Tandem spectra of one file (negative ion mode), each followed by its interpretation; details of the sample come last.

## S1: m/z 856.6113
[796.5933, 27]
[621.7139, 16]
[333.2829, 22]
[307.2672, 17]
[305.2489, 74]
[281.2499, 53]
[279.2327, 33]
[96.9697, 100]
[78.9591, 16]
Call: Ion C47H87NO10P-, likely [M+HCOO]- of C46H86NO8P; structure open. Likely class: Glycerophospholipids.
Peak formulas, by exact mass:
  78.9591 O3P-
  96.9697 H2O4P-
  279.2327 C18H31O2-
  281.2499 C18H33O2-
  305.2489 C20H33O2-

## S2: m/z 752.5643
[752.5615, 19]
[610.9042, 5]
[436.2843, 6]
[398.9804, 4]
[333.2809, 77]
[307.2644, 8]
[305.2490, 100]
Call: Ion C43H79NO7P-, likely [M-H]- of C43H80NO7P; structure open. Likely class: Glycerophospholipids.
Peak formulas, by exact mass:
  305.2490 C20H33O2-
  307.2644 C20H35O2-
  333.2809 C22H37O2-
  436.2843 C21H43NO6P-
  752.5615 C43H79NO7P- (precursor)

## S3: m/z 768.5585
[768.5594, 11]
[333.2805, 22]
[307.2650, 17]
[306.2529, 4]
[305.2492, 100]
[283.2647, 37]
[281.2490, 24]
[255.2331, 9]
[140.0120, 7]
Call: phosphatidylethanolamine; PE 38:3; C43H80NO8P; [M-H]-.
Peak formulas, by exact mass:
  140.0120 C2H7NO4P-
  255.2331 C16H31O2-
  281.2490 C18H33O2-
  283.2647 C18H35O2-
  305.2492 C20H33O2-
  307.2650 C20H35O2-
  333.2805 C22H37O2-
  768.5594 C43H79NO8P- (precursor)

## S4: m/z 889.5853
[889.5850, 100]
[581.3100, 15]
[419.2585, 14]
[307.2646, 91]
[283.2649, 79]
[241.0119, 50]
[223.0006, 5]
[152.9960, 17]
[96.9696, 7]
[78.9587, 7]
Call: [M-H]- of PI 18:0_20:2, C47H87O13P (rule-based lipid annotation).
Peak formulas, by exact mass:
  78.9587 O3P-
  96.9696 H2O4P-
  152.9960 C3H6O5P-
  241.0119 C6H10O8P-
  283.2649 C18H35O2-
  307.2646 C20H35O2-
  581.3100 C27H50O11P-
  889.5850 C47H86O13P- (precursor)

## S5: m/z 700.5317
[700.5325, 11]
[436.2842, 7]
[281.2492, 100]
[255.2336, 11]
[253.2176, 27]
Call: Ion formula C39H75NO7P-; adduct and structure open. Likely class: Glycerophospholipids.
Peak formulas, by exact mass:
  253.2176 C16H29O2-
  255.2336 C16H31O2-
  281.2492 C18H33O2-
  436.2842 C21H43NO6P-
  700.5325 C39H75NO7P- (precursor)

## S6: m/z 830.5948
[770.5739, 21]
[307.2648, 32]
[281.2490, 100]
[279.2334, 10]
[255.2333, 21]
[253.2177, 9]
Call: PC 18:1_18:1, C44H84NO8P, [M+HCOO]-; phosphatidylcholine by its class-specific fragments.
Peak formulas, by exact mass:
  253.2177 C16H29O2-
  255.2333 C16H31O2-
  279.2334 C18H31O2-
  281.2490 C18H33O2-
  307.2648 C20H35O2-
  770.5739 C43H81NO8P- loss of C2H4O2

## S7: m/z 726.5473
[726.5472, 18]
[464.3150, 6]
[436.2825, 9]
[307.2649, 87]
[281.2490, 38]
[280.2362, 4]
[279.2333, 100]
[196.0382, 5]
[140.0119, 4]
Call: Ion formula C41H77NO7P-; adduct and structure open. Likely class: Glycerophospholipids.
Peak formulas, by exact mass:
  140.0119 C2H7NO4P-
  196.0382 C5H11NO5P-
  279.2333 C18H31O2-
  281.2490 C18H33O2-
  307.2649 C20H35O2-
  436.2825 C21H43NO6P-
  464.3150 C23H47NO6P-
  726.5472 C41H77NO7P- (precursor)

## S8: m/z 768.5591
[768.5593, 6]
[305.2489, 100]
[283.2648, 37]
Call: Ion C43H79NO8P-, likely [M-H]- of C43H80NO8P; structure open. Likely class: Glycerophospholipids.
Peak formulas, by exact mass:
  283.2648 C18H35O2-
  305.2489 C20H33O2-
  768.5593 C43H79NO8P- (precursor)

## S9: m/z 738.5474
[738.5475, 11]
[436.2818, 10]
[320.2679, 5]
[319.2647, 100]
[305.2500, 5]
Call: Ion C42H77NO7P-, likely [M-H]- of C42H78NO7P; structure open. Likely class: Glycerophospholipids.
Peak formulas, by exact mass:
  305.2500 C20H33O2-
  319.2647 C21H35O2-
  738.5475 C42H77NO7P- (precursor)

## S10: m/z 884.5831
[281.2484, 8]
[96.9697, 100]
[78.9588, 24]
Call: Unassigned.

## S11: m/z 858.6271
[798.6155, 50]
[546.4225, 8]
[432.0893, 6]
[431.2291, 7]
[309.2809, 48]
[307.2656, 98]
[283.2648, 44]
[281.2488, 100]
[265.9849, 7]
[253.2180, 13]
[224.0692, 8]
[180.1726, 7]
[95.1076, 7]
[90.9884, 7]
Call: Ion C47H89NO10P-, likely [M+HCOO]- of C46H88NO8P; structure open. Likely class: Glycerophospholipids.
Peak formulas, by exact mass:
  224.0692 C7H15NO5P-
  253.2180 C16H29O2-
  281.2488 C18H33O2-
  283.2648 C18H35O2-
  307.2656 C20H35O2-
  309.2809 C20H37O2-
  798.6155 C46H87O8P-•

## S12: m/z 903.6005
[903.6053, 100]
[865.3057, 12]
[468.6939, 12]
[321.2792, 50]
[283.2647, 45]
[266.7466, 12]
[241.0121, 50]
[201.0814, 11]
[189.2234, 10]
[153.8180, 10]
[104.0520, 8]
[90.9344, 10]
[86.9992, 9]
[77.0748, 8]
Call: phosphatidylinositol; PI 18:0_21:2; C48H89O13P; [M-H]-.
Peak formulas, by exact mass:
  241.0121 C6H10O8P-
  283.2647 C18H35O2-
  321.2792 C21H37O2-
  903.6053 C48H88O13P- (precursor)

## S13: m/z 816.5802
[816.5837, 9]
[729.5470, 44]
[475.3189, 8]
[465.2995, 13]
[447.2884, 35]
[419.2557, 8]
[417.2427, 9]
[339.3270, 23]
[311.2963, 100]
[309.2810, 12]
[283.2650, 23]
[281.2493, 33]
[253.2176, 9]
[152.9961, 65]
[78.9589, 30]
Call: [M-H]- of PS 38:1, C44H84NO10P (rule-based lipid annotation).
Peak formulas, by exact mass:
  78.9589 O3P-
  152.9961 C3H6O5P-
  253.2176 C16H29O2-
  281.2493 C18H33O2-
  283.2650 C18H35O2-
  309.2810 C20H37O2-
  311.2963 C20H39O2-
  339.3270 C22H43O2-
  419.2557 C21H40O6P-
  447.2884 C23H44O6P-
  465.2995 C23H46O7P-
  475.3189 C25H48O6P-
  729.5470 C41H78O8P- loss of C3H5NO2
  816.5837 C44H83NO10P- (precursor)

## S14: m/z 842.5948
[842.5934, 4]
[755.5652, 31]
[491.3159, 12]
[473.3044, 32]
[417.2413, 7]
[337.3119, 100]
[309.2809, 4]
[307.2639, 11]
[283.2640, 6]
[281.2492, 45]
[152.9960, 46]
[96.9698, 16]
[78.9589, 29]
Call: phosphatidylserine; PS 18:1_22:1; C46H86NO10P; [M-H]-.
Peak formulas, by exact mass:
  78.9589 O3P-
  96.9698 H2O4P-
  152.9960 C3H6O5P-
  281.2492 C18H33O2-
  283.2640 C18H35O2-
  307.2639 C20H35O2-
  309.2809 C20H37O2-
  337.3119 C22H41O2-
  417.2413 C21H38O6P-
  473.3044 C25H46O6P-
  491.3159 C25H48O7P-
  842.5934 C46H85NO10P- (precursor)

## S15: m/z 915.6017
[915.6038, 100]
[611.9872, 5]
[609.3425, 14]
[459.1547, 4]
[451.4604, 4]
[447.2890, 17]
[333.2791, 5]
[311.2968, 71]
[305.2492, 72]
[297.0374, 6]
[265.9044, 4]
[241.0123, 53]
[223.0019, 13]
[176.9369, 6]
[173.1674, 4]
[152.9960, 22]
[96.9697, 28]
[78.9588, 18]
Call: PI 20:0_20:3, C49H89O13P, [M-H]-; phosphatidylinositol by its class-specific fragments.
Peak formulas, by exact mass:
  78.9588 O3P-
  96.9697 H2O4P-
  152.9960 C3H6O5P-
  223.0019 C6H8O7P-
  241.0123 C6H10O8P-
  297.0374 C9H14O9P-
  305.2492 C20H33O2-
  311.2968 C20H39O2-
  333.2791 C22H37O2-
  447.2890 C23H44O6P-
  609.3425 C29H54O11P-
  915.6038 C49H88O13P- (precursor)

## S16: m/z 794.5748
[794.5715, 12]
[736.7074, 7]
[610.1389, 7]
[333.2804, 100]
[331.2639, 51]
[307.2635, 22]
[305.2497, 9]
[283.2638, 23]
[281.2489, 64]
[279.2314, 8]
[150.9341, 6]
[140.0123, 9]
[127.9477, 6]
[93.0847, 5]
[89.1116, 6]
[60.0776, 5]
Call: Fragments are those of a phosphatidylethanolamine. Mass fits PE 40:4, C45H82NO8P, as [M-H]-.
Peak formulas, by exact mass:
  140.0123 C2H7NO4P-
  281.2489 C18H33O2-
  283.2638 C18H35O2-
  305.2497 C20H33O2-
  307.2635 C20H35O2-
  331.2639 C22H35O2-
  333.2804 C22H37O2-
  794.5715 C45H81NO8P- (precursor)

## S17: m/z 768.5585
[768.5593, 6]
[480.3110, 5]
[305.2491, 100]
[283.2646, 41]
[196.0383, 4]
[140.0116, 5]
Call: [M-H]- of PE 18:0_20:3, C43H80NO8P (rule-based lipid annotation).
Peak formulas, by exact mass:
  140.0116 C2H7NO4P-
  196.0383 C5H11NO5P-
  283.2646 C18H35O2-
  305.2491 C20H33O2-
  480.3110 C23H47NO7P-
  768.5593 C43H79NO8P- (precursor)

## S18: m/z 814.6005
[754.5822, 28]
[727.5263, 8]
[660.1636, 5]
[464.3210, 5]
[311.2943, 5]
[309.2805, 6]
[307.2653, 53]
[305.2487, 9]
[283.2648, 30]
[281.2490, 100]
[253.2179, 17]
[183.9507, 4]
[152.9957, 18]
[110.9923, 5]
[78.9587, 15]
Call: Ion C45H85NO9P-, likely [M+HCOO]- of C44H84NO7P; structure open. Likely class: Glycerophospholipids.
Peak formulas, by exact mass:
  78.9587 O3P-
  152.9957 C3H6O5P-
  253.2179 C16H29O2-
  281.2490 C18H33O2-
  283.2648 C18H35O2-
  305.2487 C20H33O2-
  307.2653 C20H35O2-
  309.2805 C20H37O2-
  727.5263 C41H76O8P- loss of C4H9NO

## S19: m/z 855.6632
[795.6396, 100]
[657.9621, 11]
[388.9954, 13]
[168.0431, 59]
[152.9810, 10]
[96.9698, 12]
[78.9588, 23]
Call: Level 3: SM 42:3;O2 | C47H91N2O6P | [M+HCOO]-.
Peak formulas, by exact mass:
  78.9588 O3P-
  96.9698 H2O4P-
  168.0431 C4H11NO4P-
  795.6396 C46H88N2O6P- loss of C2H4O2

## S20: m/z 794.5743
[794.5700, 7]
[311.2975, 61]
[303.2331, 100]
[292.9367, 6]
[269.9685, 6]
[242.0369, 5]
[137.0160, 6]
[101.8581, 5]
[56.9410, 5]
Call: Ion C45H81NO8P-, likely [M-H]- of C45H82NO8P; structure open. Likely class: Glycerophospholipids.
Peak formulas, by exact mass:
  303.2331 C20H31O2-
  794.5700 C45H81NO8P- (precursor)

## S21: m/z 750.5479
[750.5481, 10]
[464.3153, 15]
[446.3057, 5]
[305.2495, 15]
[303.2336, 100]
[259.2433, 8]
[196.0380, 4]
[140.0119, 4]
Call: Ion formula C43H77NO7P-; adduct and structure open. Likely class: Glycerophospholipids.
Peak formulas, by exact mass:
  140.0119 C2H7NO4P-
  196.0380 C5H11NO5P-
  259.2433 C19H31-
  303.2336 C20H31O2-
  305.2495 C20H33O2-
  446.3057 C23H45NO5P-
  464.3153 C23H47NO6P-
  750.5481 C43H77NO7P- (precursor)

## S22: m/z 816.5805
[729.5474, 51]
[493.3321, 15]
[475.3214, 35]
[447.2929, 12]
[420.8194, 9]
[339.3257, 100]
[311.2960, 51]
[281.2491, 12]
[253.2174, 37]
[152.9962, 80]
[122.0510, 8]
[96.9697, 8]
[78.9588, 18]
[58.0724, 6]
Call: Level 3: PS 16:1_22:0 | C44H84NO10P | [M-H]-.
Peak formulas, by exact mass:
  78.9588 O3P-
  96.9697 H2O4P-
  152.9962 C3H6O5P-
  253.2174 C16H29O2-
  281.2491 C18H33O2-
  311.2960 C20H39O2-
  447.2929 C30H39O3-
  475.3214 C25H48O6P-
  493.3321 C25H50O7P-

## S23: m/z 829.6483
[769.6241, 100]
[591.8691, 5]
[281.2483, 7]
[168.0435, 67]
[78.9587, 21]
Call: [M+HCOO]- of SM 40:2;O2, C45H89N2O6P (rule-based lipid annotation). Only the total of carbons and double bonds is known.
Peak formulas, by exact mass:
  78.9587 O3P-
  168.0435 C4H11NO4P-
  281.2483 C18H33O2-
  769.6241 C44H86N2O6P- loss of C2H4O2

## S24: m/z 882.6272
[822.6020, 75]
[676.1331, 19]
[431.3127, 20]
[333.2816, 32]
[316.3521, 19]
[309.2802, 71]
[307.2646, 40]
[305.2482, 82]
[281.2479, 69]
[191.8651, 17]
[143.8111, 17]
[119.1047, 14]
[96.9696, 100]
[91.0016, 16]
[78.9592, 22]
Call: phosphatidylcholine; PC 40:4; C48H88NO8P; [M+HCOO]-.
Peak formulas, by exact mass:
  78.9592 O3P-
  96.9696 H2O4P-
  281.2479 C18H33O2-
  305.2482 C20H33O2-
  307.2646 C20H35O2-
  309.2802 C20H37O2-
  333.2816 C22H37O2-
  822.6020 C47H85NO8P- loss of C2H4O2

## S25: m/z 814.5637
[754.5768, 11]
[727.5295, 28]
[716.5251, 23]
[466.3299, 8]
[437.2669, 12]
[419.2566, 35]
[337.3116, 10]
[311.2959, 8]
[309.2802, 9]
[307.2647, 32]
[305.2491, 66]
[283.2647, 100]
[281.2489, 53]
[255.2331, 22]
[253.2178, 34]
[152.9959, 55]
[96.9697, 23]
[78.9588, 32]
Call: Fragments are those of a phosphatidylserine. Mass fits PS 18:0_20:2, C44H82NO10P, as [M-H]-.
Peak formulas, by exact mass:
  78.9588 O3P-
  96.9697 H2O4P-
  152.9959 C3H6O5P-
  253.2178 C16H29O2-
  255.2331 C16H31O2-
  281.2489 C18H33O2-
  283.2647 C18H35O2-
  305.2491 C20H33O2-
  307.2647 C20H35O2-
  309.2802 C20H37O2-
  311.2959 C20H39O2-
  337.3116 C22H41O2-
  419.2566 C21H40O6P-
  437.2669 C21H42O7P-
  466.3299 C23H49NO6P-
  716.5251 C39H75NO8P- loss of C5H6O2
  727.5295 C41H76O8P- loss of C3H5NO2

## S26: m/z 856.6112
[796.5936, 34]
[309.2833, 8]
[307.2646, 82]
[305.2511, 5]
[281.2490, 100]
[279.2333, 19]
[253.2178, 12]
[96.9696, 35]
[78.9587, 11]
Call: Ion C47H87NO10P-, likely [M+HCOO]- of C46H86NO8P; structure open. Likely class: Glycerophospholipids.
Peak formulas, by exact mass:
  78.9587 O3P-
  96.9696 H2O4P-
  253.2178 C16H29O2-
  279.2333 C18H31O2-
  281.2490 C18H33O2-
  307.2646 C20H35O2-

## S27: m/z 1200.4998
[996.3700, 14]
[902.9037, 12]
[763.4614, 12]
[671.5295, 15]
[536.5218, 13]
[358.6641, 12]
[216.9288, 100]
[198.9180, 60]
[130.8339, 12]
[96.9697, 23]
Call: No confident match or formula.

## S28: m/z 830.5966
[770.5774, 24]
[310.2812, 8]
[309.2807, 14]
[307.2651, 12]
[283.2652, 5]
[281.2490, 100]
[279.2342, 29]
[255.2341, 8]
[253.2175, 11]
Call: Fragments are those of a phosphatidylcholine. Mass fits PC 18:1_18:1, C44H84NO8P, as [M+HCOO]-.
Peak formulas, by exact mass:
  253.2175 C16H29O2-
  255.2341 C16H31O2-
  279.2342 C18H31O2-
  281.2490 C18H33O2-
  283.2652 C18H35O2-
  307.2651 C20H35O2-
  309.2807 C20H37O2-

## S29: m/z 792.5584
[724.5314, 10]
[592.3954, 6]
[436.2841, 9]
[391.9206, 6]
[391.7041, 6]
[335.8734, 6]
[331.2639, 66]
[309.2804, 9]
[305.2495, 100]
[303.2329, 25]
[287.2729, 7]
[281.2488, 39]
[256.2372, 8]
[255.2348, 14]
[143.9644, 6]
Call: Ion C45H79NO8P-, likely [M-H]- of C45H80NO8P; structure open. Likely class: Glycerophospholipids.
Peak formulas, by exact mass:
  281.2488 C18H33O2-
  303.2329 C20H31O2-
  305.2495 C20H33O2-
  309.2804 C20H37O2-
  331.2639 C22H35O2-
  436.2841 C21H43NO6P-
  724.5314 C41H75NO7P- loss of C4H4O

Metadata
Source: Homo sapiens
Acquired on: Thermo Q Exactive Orbitrap
Extract: butanol-methanol (1:1)
Material: LNCaP AI cells
Method: negative polarity, reversed-phase C18
Strain: LNCaP AI
Sample: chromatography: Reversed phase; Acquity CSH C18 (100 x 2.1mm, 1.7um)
Title: THEM6-mediated lipid remodelling sustains stress resistance in cancer
